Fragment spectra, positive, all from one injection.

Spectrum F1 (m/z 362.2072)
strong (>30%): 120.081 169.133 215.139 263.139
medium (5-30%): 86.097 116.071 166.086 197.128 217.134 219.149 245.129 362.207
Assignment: C19H28N3O4+; most likely C19H27N3O4 as [M+H]+. No structure assigned. Confidence 0.98. It comes off at 4.1 min.
Candidates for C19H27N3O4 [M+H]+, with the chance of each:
  Val-Pro-Phe, CC(C)C(N)C(=O)N1CCCC1C(=O)NC(Cc1ccccc1)C(=O)O (0.49)
  Val-Phe-Pro, CC(C)C(N)C(=O)NC(Cc1ccccc1)C(=O)N1CCCC1C(=O)O (0.04)
  Phe-Pro-Val, CC(C)C(NC(=O)C1CCCN1C(=O)C(N)Cc1ccccc1)C(=O)O (0.04)
  other (0.43)
Peaks:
  362.207 C19H28N3O4+ (precursor)
  263.139 C14H19N2O3+ loss of C5H9NO
  245.129 C14H17N2O2+ loss of C5H11NO2
  219.149 C13H19N2O+ loss of C6H9NO3
  217.134 C13H17N2O+ loss of C6H11NO3
  215.139 C10H19N2O3+ loss of C9H9NO
  197.128 C10H17N2O2+ loss of C9H11NO2
  169.133 C9H17N2O+ loss of C10H11NO3
  166.086 C9H12NO2+ loss of C10H16N2O2
  120.081 C8H10N+
  116.071 C5H10NO2+
  86.097 C5H12N+

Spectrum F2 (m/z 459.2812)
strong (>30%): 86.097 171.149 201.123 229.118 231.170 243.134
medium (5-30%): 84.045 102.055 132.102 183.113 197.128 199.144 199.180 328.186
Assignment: C21H39N4O7+; most likely C21H38N4O7 as [M+H]+. No structure assigned. Confidence 0.99. It comes off at 4.1 min.
Peaks:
  328.186 C15H26N3O5+ loss of C6H13NO2
  243.134 C11H19N2O4+
  231.170 C11H23N2O3+
  229.118 C10H17N2O4+
  201.123 C9H17N2O3+
  199.180 C11H23N2O+
  199.144 C10H19N2O2+
  197.128 C10H17N2O2+
  183.113 C9H15N2O2+
  171.149 C9H19N2O+
  132.102 C6H14NO2+
  102.055 C4H8NO2+
  86.097 C5H12N+
  84.045 C4H6NO+

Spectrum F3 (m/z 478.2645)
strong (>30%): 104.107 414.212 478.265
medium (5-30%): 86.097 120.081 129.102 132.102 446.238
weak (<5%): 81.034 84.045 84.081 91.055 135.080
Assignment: Level 4: C22H40NO10+. It comes off at 4.2 min.
Peaks:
  478.265 C22H40NO10+ (precursor)
  446.238 C21H36NO9+ loss of CH4O
  414.212 C20H32NO8+ loss of C2H8O2
  135.080 C9H11O+
  91.055 C7H7+
  81.034 C5H5O+

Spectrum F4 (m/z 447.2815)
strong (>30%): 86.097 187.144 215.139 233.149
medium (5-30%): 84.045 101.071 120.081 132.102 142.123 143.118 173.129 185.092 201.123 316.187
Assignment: C20H39N4O7+; most likely C20H38N4O7 as [M+H]+. No structure assigned. Confidence 0.97. It comes off at 4.3 min.
Peaks:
  316.187 C14H26N3O5+ loss of C6H13NO2
  233.149 C10H21N2O4+
  215.139 C10H19N2O3+
  201.123 C9H17N2O3+
  187.144 C9H19N2O2+
  185.092 C8H13N2O3+
  173.129 C8H17N2O2+
  143.118 C7H15N2O+
  142.123 C8H16NO+
  132.102 C6H14NO2+
  120.081 C8H10N+
  101.071 C4H9N2O+
  86.097 C5H12N+
  84.045 C4H6NO+

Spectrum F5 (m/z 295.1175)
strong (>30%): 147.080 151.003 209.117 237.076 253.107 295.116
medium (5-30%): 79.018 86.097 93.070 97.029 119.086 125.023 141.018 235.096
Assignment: Formula only (level 4): C15H18O6, [M+H]+. It comes off at 4.3 min.
Peaks:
  295.116 C15H19O6+ (precursor)
  253.107 C13H17O5+ loss of C2H2O
  237.076 C12H13O5+ loss of C3H6O
  235.096 C13H15O4+ loss of C2H4O2
  209.117 C12H17O3+ loss of C3H2O3
  147.080 C10H11O+ loss of C5H8O5
  141.018 C6H5O4+ loss of C9H14O2
  125.023 C6H5O3+ loss of C9H14O3
  119.086 C9H11+ loss of C6H8O6
  97.029 C5H5O2+ loss of C10H14O4
  93.070 C7H9+
  79.018 C5H3O+

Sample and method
Source given for the study: environmental samples
Instrument: Q Exactive
Material: seawater dissolved organic matter
Setting: sea foam
Extract: PPL solid-phase extraction
Study: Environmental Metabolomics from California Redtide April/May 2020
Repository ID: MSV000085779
